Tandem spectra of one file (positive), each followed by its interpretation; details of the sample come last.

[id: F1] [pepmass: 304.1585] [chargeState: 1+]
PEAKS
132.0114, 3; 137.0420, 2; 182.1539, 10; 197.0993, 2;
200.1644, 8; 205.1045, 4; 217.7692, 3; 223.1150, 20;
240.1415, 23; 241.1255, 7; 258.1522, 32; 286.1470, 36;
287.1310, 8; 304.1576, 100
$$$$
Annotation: Ion C14H26NO4S+, likely [M+H]+ of C14H25NO4S; structure open. Estimated probability 0.92. tR 10.2 min.
Candidates for C14H25NO4S [M+H]+, with the chance of each: 0.15 O=C(O)CCCCCCCCCC1NC(C(=O)O)CS1 (in silico) | 0.85 something else
Peak formulas, by exact mass: 132.0114: C4H6NO2S+ | 137.0420: C8H9S+ | 182.1539: C11H20NO+ | 197.0993: C11H17OS+ | 200.1644: C11H22NO2+ | 205.1045: C13H17S+ (CH9NO4 lost) | 223.1150: C13H19OS+ (CH7NO3 lost) | 240.1415: C13H22NOS+ (CH2O2 + H2O lost) | 241.1255: C13H21O2S+ (CH5NO2 lost) | 258.1522: C13H24NO2S+ (CH2O2 lost) | 286.1470: C14H24NO3S+ (H2O lost) | 287.1310: C14H23O4S+ (NH3 lost) | 304.1576: C14H26NO4S+ precursor

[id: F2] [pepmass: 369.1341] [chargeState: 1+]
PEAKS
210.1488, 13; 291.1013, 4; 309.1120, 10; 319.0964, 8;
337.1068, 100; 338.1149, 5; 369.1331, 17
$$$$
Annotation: Ion formula C21H21O6+; adduct and structure open. Estimated probability 1.00. tR 10.1 min.
Peak formulas, by exact mass: 291.1013: C19H15O3+ (C2H6O3 lost) | 309.1120: C19H17O4+ (C2H4O2 lost) | 319.0964: C20H15O4+ (CH6O2 lost) | 337.1068: C20H17O5+ (CH4O lost) | 369.1331: C21H21O6+ precursor

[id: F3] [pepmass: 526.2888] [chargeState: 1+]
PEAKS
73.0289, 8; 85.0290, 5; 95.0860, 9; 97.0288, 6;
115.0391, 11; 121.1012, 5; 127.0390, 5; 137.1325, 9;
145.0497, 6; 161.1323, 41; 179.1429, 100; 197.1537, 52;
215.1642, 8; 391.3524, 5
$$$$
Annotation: Ion C23H44NO12+, likely [M+NH4]+ of C23H40O12; structure open. Estimated probability 0.95. tR 10.5 min.
Peak formulas, by exact mass: 73.0289: C3H5O2+ | 85.0290: C4H5O2+ | 95.0860: C7H11+ | 97.0288: C5H5O2+ | 115.0391: C5H7O3+ | 121.1012: C9H13+ | 127.0390: C6H7O3+ | 137.1325: C10H17+ | 145.0497: C6H9O4+ | 161.1323: C12H17+ | 179.1429: C12H19O+ | 197.1537: C12H21O2+ | 215.1642: C12H23O3+

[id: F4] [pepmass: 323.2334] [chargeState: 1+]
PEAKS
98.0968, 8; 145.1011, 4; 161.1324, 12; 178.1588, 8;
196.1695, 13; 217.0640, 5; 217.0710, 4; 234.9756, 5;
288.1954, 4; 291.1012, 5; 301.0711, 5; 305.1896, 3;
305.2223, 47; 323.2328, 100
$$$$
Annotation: Ion formula C18H31N2O3+; adduct and structure open. Estimated probability 0.99. tR 9.7 min.
Peak formulas, by exact mass: 98.0968: C6H12N+ | 145.1011: C11H13+ | 161.1324: C12H17+ | 178.1588: C12H20N+ | 196.1695: C12H22NO+ | 288.1954: C18H26NO2+ (H2O + NH3 lost) | 305.2223: C18H29N2O2+ (H2O lost) | 323.2328: C18H31N2O3+ precursor

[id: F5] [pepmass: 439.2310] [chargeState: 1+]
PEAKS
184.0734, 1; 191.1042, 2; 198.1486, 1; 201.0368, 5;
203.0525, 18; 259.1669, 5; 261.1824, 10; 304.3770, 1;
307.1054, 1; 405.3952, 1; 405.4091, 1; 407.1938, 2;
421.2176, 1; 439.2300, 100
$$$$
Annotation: Ion C21H36NaO8+, likely [M+Na]+ of C21H36O8; structure open. Estimated probability 0.95. tR 9.8 min.
Peak formulas, by exact mass: 191.1042: C10H16NaO2+ | 201.0368: C6H10NaO6+ | 203.0525: C6H12NaO6+ | 259.1669: C15H24NaO2+ | 261.1824: C15H26NaO2+ | 439.2300: C21H36NaO8+ precursor

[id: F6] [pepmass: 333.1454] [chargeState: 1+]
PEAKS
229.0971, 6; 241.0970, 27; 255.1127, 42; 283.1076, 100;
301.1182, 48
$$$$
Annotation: Ion C17H21N2O5+, likely [M+H]+ of C17H20N2O5; structure open. Estimated probability 0.94. tR 10.2 min.
Peak formulas, by exact mass: 229.0971: C13H13N2O2+ | 241.0970: C14H13N2O2+ (C3H8O3 lost) | 255.1127: C15H15N2O2+ (C2H6O3 lost) | 283.1076: C16H15N2O3+ (CH6O2 lost) | 301.1182: C16H17N2O4+ (CH4O lost)

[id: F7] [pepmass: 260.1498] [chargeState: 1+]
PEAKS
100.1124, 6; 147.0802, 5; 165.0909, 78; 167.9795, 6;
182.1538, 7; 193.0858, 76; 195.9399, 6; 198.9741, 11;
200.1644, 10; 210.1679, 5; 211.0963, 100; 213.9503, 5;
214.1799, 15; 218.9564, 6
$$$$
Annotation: Ion formula C12H22NO5+; adduct and structure open. Estimated probability 0.99. tR 9.7 min.
Peak formulas, by exact mass: 100.1124: C6H14N+ | 147.0802: C10H11O+ | 165.0909: C10H13O2+ (C2H9NO3 lost) | 182.1538: C11H20NO+ (CH2O4 lost) | 193.0858: C11H13O3+ (CH9NO2 lost) | 211.0963: C11H15O4+ (CH7NO lost)

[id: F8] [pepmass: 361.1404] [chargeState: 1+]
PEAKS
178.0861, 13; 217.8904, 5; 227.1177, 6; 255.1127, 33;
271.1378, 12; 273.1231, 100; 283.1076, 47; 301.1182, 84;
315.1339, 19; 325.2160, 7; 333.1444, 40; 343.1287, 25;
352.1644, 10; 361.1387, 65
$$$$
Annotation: Ion C18H21N2O6+, likely [M+H]+ of C18H20N2O6; structure open. Estimated probability 0.93. tR 9.6 min.
Candidates for C18H20N2O6 [M+H]+, with the chance of each: 0.09 CC1=C(CCC(=O)O)C(=Cc2[nH]c(C=O)c(C)c2CCC(=O)O)NC1=O (in silico) | 0.03 Cc1c(-c2[nH]c(C=O)c(CCC(=O)O)c2C)[nH]c(C=O)c1CCC(=O)O (in silico) | 0.03 Cc1c(C=O)[nH]c(-c2[nH]c(C=O)c(C)c2CCC(=O)O)c1CCC(=O)O (in silico) | 0.85 something else
Peak formulas, by exact mass: 178.0861: C10H12NO2+ | 227.1177: C14H15N2O+ | 255.1127: C15H15N2O2+ | 273.1231: C15H17N2O3+ (C3H4O3 lost) | 283.1076: C16H15N2O3+ (C2H6O3 lost) | 301.1182: C16H17N2O4+ (C2H4O2 lost) | 315.1339: C17H19N2O4+ (CH2O2 lost) | 333.1444: C17H21N2O5+ (CO lost) | 343.1287: C18H19N2O5+ (H2O lost) | 361.1387: C18H21N2O6+ precursor

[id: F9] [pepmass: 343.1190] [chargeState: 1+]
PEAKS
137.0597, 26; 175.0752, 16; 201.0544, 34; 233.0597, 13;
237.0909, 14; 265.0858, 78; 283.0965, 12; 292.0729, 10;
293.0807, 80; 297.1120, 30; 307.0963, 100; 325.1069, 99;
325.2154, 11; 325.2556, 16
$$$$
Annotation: Ion formula C19H19O6+; adduct and structure open. Estimated probability 1.00. tR 10.5 min.
Peak formulas, by exact mass: 137.0597: C8H9O2+ | 175.0752: C11H11O2+ | 201.0544: C12H9O3+ | 233.0597: C16H9O2+ | 237.0909: C16H13O2+ | 265.0858: C17H13O3+ (C2H6O3 lost) | 283.0965: C17H15O4+ (C2H4O2 lost) | 292.0729: C18H12O4+• | 293.0807: C18H13O4+ (CH6O2 lost) | 297.1120: C18H17O4+ (CH2O2 lost) | 307.0963: C19H15O4+ (2 H2O lost) | 325.1069: C19H17O5+ (H2O lost)

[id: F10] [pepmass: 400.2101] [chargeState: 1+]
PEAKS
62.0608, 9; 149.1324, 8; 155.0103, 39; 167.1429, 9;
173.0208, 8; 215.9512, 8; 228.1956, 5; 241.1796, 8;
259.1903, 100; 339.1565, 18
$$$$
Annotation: Ion formula C16H35NO8P+; adduct and structure open. Estimated probability 0.92. tR 9.8 min.
Peak formulas, by exact mass: 62.0608: C2H8NO+ | 149.1324: C11H17+ | 155.0103: C3H8O5P+ | 167.1429: C11H19O+ | 173.0208: C3H10O6P+ | 228.1956: C13H26NO2+ | 241.1796: C14H25O3+ | 259.1903: C14H27O4+ | 339.1565: C14H28O7P+ (C2H7NO lost)

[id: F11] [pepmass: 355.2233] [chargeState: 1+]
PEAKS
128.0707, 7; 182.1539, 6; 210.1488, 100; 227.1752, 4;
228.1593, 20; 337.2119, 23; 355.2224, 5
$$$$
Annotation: Ion formula C18H31N2O5+; adduct and structure open. Estimated probability 0.99. tR 9.8 min.
Peak formulas, by exact mass: 128.0707: C6H10NO2+ | 182.1539: C11H20NO+ | 210.1488: C12H20NO2+ | 227.1752: C12H23N2O2+ | 228.1593: C12H22NO3+ | 337.2119: C18H29N2O4+ (H2O lost) | 355.2224: C18H31N2O5+ precursor

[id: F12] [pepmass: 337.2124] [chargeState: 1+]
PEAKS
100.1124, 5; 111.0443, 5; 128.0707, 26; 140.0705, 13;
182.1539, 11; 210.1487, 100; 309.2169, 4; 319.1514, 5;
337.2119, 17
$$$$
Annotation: Best ion formula, uncertain: C18H29N2O4+. Estimated probability 0.82. Co-elutes with F11, which gives this ion as a fragment: possibly formed in the source. tR 9.8 min.
Peak formulas, by exact mass: 100.1124: C6H14N+ | 111.0443: C6H7O2+ | 128.0707: C6H10NO2+ | 140.0705: C7H10NO2+ | 182.1539: C11H20NO+ | 210.1487: C12H20NO2+ | 309.2169: C17H29N2O3+ (CO lost) | 337.2119: C18H29N2O4+ precursor

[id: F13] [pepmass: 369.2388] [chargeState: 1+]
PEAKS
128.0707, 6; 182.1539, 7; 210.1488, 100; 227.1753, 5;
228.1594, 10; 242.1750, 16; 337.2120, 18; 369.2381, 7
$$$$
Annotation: Ion formula C19H33N2O5+; adduct and structure open. Estimated probability 0.99. tR 9.8 min.
Peak formulas, by exact mass: 128.0707: C6H10NO2+ | 182.1539: C11H20NO+ | 210.1488: C12H20NO2+ | 227.1753: C12H23N2O2+ | 228.1594: C12H22NO3+ | 242.1750: C13H24NO3+ | 337.2120: C18H29N2O4+ (CH4O lost) | 369.2381: C19H33N2O5+ precursor

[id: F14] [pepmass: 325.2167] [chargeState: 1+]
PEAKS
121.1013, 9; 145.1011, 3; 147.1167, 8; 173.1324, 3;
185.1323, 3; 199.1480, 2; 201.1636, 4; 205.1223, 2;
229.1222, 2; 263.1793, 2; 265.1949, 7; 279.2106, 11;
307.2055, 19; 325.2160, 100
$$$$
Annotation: Ion formula C22H29O2+; adduct and structure open. Estimated probability 1.00. tR 10.1 min.
Peak formulas, by exact mass: 121.1013: C9H13+ | 145.1011: C11H13+ | 147.1167: C11H15+ | 173.1324: C13H17+ | 185.1323: C14H17+ | 199.1480: C15H19+ | 201.1636: C15H21+ | 205.1223: C13H17O2+ | 229.1222: C15H17O2+ (C7H12 lost) | 263.1793: C20H23+ (C2H6O2 lost) | 265.1949: C20H25+ (C2H4O2 lost) | 279.2106: C21H27+ (CH2O2 lost) | 307.2055: C22H27O+ (H2O lost) | 325.2160: C22H29O2+ precursor

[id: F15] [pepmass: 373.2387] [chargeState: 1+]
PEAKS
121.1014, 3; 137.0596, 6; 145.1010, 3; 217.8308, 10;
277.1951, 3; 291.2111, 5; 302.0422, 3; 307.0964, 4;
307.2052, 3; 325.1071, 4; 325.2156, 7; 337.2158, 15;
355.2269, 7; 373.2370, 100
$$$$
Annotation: Ion formula C23H33O4+; adduct and structure open. Class: Steroids and steroid derivatives. Estimated probability 1.00. tR 10.5 min.
Peak formulas, by exact mass: 121.1014: C9H13+ | 137.0596: C8H9O2+ | 145.1010: C11H13+ | 277.1951: C21H25+ (C2H8O4 lost) | 291.2111: C22H27+ (CH6O4 lost) | 307.2052: C22H27O+ (CH6O3 lost) | 325.2156: C22H29O2+ (CH4O2 lost) | 337.2158: C23H29O2+ (2 H2O lost) | 355.2269: C23H31O3+ (H2O lost) | 373.2370: C23H33O4+ precursor

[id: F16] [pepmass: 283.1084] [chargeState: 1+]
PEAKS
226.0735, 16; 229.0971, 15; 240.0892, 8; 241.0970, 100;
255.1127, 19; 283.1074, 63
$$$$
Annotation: Ion formula C16H15N2O3+; adduct and structure open. Another ion of the same compound would help confirm this. Estimated probability 0.94. tR 10.2 min.
Peak formulas, by exact mass: 226.0735: C13H10N2O2+• | 229.0971: C13H13N2O2+ (C3H2O lost) | 241.0970: C14H13N2O2+ (C2H2O lost) | 255.1127: C15H15N2O2+ (CO lost) | 283.1074: C16H15N2O3+ precursor

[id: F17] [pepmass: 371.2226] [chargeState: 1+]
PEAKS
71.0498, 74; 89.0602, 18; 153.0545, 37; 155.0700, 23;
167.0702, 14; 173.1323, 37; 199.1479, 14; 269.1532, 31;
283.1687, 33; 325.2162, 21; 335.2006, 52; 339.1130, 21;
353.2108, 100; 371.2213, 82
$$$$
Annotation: Ion formula C23H31O4+; adduct and structure open. Estimated probability 0.98. tR 10.4 min.
Peak formulas, by exact mass: 71.0498: C4H7O+ | 153.0545: C8H9O3+ | 155.0700: C8H11O3+ | 167.0702: C9H11O3+ | 173.1323: C13H17+ | 199.1479: C15H19+ | 269.1532: C18H21O2+ | 283.1687: C19H23O2+ (C4H8O2 lost) | 325.2162: C22H29O2+ (CH2O2 lost) | 335.2006: C23H27O2+ (2 H2O lost) | 353.2108: C23H29O3+ (H2O lost) | 371.2213: C23H31O4+ precursor

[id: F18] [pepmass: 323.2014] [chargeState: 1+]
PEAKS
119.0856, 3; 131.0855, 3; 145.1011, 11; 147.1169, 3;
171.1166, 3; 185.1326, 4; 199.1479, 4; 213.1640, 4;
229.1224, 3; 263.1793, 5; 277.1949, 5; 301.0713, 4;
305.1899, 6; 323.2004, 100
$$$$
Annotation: Ion formula C22H27O2+; adduct and structure open. Possibly formed in the source. Estimated probability 0.96. tR 10.4 min.
Peak formulas, by exact mass: 119.0856: C9H11+ | 131.0855: C10H11+ | 145.1011: C11H13+ | 147.1169: C11H15+ | 171.1166: C13H15+ | 185.1326: C14H17+ | 199.1479: C15H19+ | 213.1640: C16H21+ | 229.1224: C15H17O2+ (C7H10 lost) | 263.1793: C20H23+ (C2H4O2 lost) | 277.1949: C21H25+ (CH2O2 lost) | 305.1899: C22H25O+ (H2O lost) | 323.2004: C22H27O2+ precursor

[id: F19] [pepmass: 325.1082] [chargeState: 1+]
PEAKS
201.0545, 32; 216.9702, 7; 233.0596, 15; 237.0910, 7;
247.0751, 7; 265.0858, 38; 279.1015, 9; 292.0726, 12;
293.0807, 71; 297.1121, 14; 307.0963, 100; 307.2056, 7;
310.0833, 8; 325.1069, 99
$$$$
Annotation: Ion formula C19H17O5+; adduct and structure open. Estimated probability 1.00. tR 10.5 min.
Peak formulas, by exact mass: 201.0545: C12H9O3+ | 233.0596: C16H9O2+ (C3H8O3 lost) | 237.0910: C16H13O2+ (C3H4O3 lost) | 247.0751: C17H11O2+ (C2H6O3 lost) | 265.0858: C17H13O3+ (C2H4O2 lost) | 279.1015: C18H15O3+ (CH2O2 lost) | 292.0726: C18H12O4+• | 293.0807: C18H13O4+ (CH4O lost) | 297.1121: C18H17O4+ (CO lost) | 307.0963: C19H15O4+ (H2O lost) | 325.1069: C19H17O5+ precursor

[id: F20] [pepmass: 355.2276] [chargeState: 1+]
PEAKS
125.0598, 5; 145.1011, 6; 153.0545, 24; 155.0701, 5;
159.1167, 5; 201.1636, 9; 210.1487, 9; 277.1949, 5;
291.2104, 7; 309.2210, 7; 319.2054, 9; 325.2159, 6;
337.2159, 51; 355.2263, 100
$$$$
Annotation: Ion formula C23H31O3+; adduct and structure open. Estimated probability 1.00. tR 10.1 min.
Peak formulas, by exact mass: 125.0598: C7H9O2+ | 145.1011: C11H13+ | 153.0545: C8H9O3+ | 155.0701: C8H11O3+ | 159.1167: C12H15+ | 201.1636: C15H21+ | 277.1949: C21H25+ (C2H6O3 lost) | 291.2104: C22H27+ (CH2O2 + H2O lost) | 309.2210: C22H29O+ (CH2O2 lost) | 319.2054: C23H27O+ (2 H2O lost) | 325.2159: C22H29O2+ (CH2O lost) | 337.2159: C23H29O2+ (H2O lost) | 355.2263: C23H31O3+ precursor

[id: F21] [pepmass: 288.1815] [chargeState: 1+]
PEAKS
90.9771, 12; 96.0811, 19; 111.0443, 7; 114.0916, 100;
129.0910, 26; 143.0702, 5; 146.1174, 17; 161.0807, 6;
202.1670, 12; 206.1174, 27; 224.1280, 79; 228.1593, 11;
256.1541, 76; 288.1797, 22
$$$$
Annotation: Ion C14H26NO5+, likely [M+H]+ of C14H25NO5; structure open. Estimated probability 0.98. tR 10.5 min.
Candidates for C14H25NO5 [M+H]+, with the chance of each: 0.10 COC(=O)CCCCCNC(=O)CCCCCC(=O)O (in silico) | 0.05 COC(=O)CCCCCNC(=O)CCCCC(=O)OC (in silico) | 0.85 something else
Peak formulas, by exact mass: 96.0811: C6H10N+ | 111.0443: C6H7O2+ | 114.0916: C6H12NO+ | 129.0910: C7H13O2+ | 143.0702: C7H11O3+ | 146.1174: C7H16NO2+ | 161.0807: C7H13O4+ | 206.1174: C12H16NO2+ (C2H10O3 lost) | 224.1280: C12H18NO3+ (C2H8O2 lost) | 228.1593: C12H22NO3+ (C2H4O2 lost) | 256.1541: C13H22NO4+ (CH4O lost) | 288.1797: C14H26NO5+ precursor

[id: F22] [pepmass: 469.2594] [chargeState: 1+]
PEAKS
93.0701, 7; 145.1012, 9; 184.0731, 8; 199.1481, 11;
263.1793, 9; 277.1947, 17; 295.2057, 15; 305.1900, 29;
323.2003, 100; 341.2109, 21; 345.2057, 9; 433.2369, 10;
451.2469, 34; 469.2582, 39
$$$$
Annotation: Ion formula C28H37O6+; adduct and structure open. Class: Steroids and steroid derivatives. Estimated probability 0.94. tR 10.1 min.
Peak formulas, by exact mass: 93.0701: C7H9+ | 145.1012: C11H13+ | 199.1481: C15H19+ | 263.1793: C20H23+ | 277.1947: C21H25+ | 295.2057: C21H27O+ | 305.1900: C22H25O+ | 323.2003: C22H27O2+ | 341.2109: C22H29O3+ | 345.2057: C21H29O4+ | 433.2369: C28H33O4+ (2 H2O lost) | 451.2469: C28H35O5+ (H2O lost) | 469.2582: C28H37O6+ precursor

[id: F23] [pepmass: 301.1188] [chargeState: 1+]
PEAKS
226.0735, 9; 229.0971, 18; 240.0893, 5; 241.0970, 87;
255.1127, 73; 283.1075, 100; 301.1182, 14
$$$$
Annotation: Ion formula C16H17N2O4+; adduct and structure open. Estimated probability 1.00. tR 10.1 min.
Peak formulas, by exact mass: 229.0971: C13H13N2O2+ (C3H4O2 lost) | 241.0970: C14H13N2O2+ (C2H4O2 lost) | 255.1127: C15H15N2O2+ (CH2O2 lost) | 283.1075: C16H15N2O3+ (H2O lost) | 301.1182: C16H17N2O4+ precursor

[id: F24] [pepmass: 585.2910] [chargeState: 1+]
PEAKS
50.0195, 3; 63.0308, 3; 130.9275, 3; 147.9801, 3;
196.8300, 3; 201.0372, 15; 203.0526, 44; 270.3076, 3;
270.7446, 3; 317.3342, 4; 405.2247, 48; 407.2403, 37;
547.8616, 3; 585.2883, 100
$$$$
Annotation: Ion C27H46NaO12+, likely [M+Na]+ of C27H46O12; structure open. Class: Prenol lipids. Estimated probability 0.97. tR 10.3 min.
Peak formulas, by exact mass: 201.0372: C6H10NaO6+ | 203.0526: C6H12NaO6+ | 405.2247: C21H34NaO6+ | 407.2403: C21H36NaO6+ | 585.2883: C27H46NaO12+ precursor

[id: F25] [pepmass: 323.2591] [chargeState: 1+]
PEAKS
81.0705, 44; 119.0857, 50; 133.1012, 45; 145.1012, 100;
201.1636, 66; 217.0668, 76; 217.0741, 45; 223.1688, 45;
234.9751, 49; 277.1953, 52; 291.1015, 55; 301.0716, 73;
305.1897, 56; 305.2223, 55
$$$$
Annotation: Ion formula C20H35O3+; adduct and structure open. Estimated probability 0.97. tR 9.9 min.
Peak formulas, by exact mass: 81.0705: C6H9+ | 119.0857: C9H11+ | 133.1012: C10H13+ | 145.1012: C11H13+ | 223.1688: C14H23O2+

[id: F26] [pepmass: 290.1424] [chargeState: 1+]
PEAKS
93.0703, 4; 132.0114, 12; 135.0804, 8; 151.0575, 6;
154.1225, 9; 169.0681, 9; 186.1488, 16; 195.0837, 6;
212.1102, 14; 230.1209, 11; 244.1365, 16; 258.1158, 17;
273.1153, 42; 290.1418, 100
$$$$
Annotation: Ion C13H24NO4S+, likely [M+H]+ of C13H23NO4S; structure open. Class: Carboxylic acids and derivatives. Estimated probability 0.88. tR 9.8 min.
Candidates for C13H23NO4S [M+H]+, with the chance of each: 0.21 COC(=O)CCCCCCCC1NC(C(=O)O)CS1 (in silico) | 0.79 something else
Peak formulas, by exact mass: 93.0703: C7H9+ | 132.0114: C4H6NO2S+ | 135.0804: C9H11O+ | 151.0575: C9H11S+ | 154.1225: C9H16NO+ | 169.0681: C9H13OS+ | 186.1488: C10H20NO2+ | 195.0837: C11H15OS+ (C2H9NO3 lost) | 212.1102: C11H18NOS+ (C2H6O3 lost) | 230.1209: C11H20NO2S+ (C2H4O2 lost) | 244.1365: C12H22NO2S+ (CH2O2 lost) | 258.1158: C12H20NO3S+ (CH4O lost) | 273.1153: C13H21O4S+ (NH3 lost) | 290.1418: C13H24NO4S+ precursor

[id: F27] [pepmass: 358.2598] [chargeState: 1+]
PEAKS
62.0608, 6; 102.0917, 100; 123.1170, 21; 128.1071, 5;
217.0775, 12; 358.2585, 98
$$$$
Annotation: Best ion formula, uncertain: C19H36NO5+. Estimated probability 0.61. tR 9.9 min.
Candidates for C19H35NO5 [M+H]+, with the chance of each: 0.12 CCCCOC(=O)CCC(=O)OC1CC(C)(C)N(CCO)C(C)(C)C1 (in silico) | 0.88 something else
Peak formulas, by exact mass: 62.0608: C2H8NO+ | 102.0917: C5H12NO+ | 123.1170: C9H15+ | 128.1071: C7H14NO+ | 358.2585: C19H36NO5+ precursor

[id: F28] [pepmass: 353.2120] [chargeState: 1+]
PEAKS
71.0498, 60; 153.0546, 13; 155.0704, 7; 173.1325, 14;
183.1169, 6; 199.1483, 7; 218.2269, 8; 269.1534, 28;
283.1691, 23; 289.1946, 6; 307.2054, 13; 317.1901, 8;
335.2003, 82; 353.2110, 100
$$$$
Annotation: Ion formula C23H29O3+; adduct and structure open. Estimated probability 0.95. tR 10.4 min.
Peak formulas, by exact mass: 71.0498: C4H7O+ | 153.0546: C8H9O3+ | 155.0704: C8H11O3+ | 173.1325: C13H17+ | 183.1169: C14H15+ | 199.1483: C15H19+ | 269.1534: C18H21O2+ (C5H8O lost) | 283.1691: C19H23O2+ (C4H6O lost) | 289.1946: C22H25+ (CH2O2 + H2O lost) | 307.2054: C22H27O+ (CH2O2 lost) | 317.1901: C23H25O+ (2 H2O lost) | 335.2003: C23H27O2+ (H2O lost) | 353.2110: C23H29O3+ precursor

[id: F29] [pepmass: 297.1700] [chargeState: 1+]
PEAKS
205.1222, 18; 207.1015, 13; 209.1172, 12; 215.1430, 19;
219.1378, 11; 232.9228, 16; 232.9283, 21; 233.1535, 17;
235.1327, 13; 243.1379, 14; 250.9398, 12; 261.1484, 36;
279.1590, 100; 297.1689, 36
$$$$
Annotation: Ion C16H25O5+, likely [M+H]+ of C16H24O5; structure open. Estimated probability 0.76. tR 9.8 min.
Candidates for C16H24O5 [M+H]+, with the chance of each: 0.07 3,4-dimethyl-5-carboxybutyl-2-furanpentanoic acid, Cc1c(CCCCC(=O)O)oc(CCCCC(=O)O)c1C | 0.05 CCC1C(=O)OC2OC3(C)CCC4C(C)CCC1C24OO3 | 0.88 something else
Peak formulas, by exact mass: 205.1222: C13H17O2+ (C3H8O3 lost) | 207.1015: C12H15O3+ (C4H10O2 lost) | 209.1172: C12H17O3+ (C4H8O2 lost) | 215.1430: C15H19O+ (CH6O4 lost) | 219.1378: C14H19O2+ (C2H6O3 lost) | 233.1535: C15H21O2+ (CH2O2 + H2O lost) | 235.1327: C14H19O3+ (C2H6O2 lost) | 243.1379: C16H19O2+ (3 H2O lost) | 261.1484: C16H21O3+ (2 H2O lost) | 279.1590: C16H23O4+ (H2O lost) | 297.1689: C16H25O5+ precursor

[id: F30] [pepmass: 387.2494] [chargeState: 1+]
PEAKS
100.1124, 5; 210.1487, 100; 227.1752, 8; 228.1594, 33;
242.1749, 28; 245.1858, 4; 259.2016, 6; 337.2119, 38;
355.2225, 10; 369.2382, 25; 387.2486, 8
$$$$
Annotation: Ion formula C19H35N2O6+; adduct and structure open. Estimated probability 1.00. tR 9.8 min.
Peak formulas, by exact mass: 100.1124: C6H14N+ | 210.1487: C12H20NO2+ | 227.1752: C12H23N2O2+ | 228.1594: C12H22NO3+ | 242.1749: C13H24NO3+ | 245.1858: C12H25N2O3+ | 259.2016: C13H27N2O3+ | 337.2119: C18H29N2O4+ (CH6O2 lost) | 355.2225: C18H31N2O5+ (CH4O lost) | 369.2382: C19H33N2O5+ (H2O lost) | 387.2486: C19H35N2O6+ precursor

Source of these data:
Source: Euploea core
Acquired on: Q Exactive
Study design: Untargeted metabolomics of a gut segment (midgut, MG1) from the butterfly Euploea core.
Data set: Euploeacore ECMG1gutsegment untargeted mzxml
Keywords: euploea core
Repository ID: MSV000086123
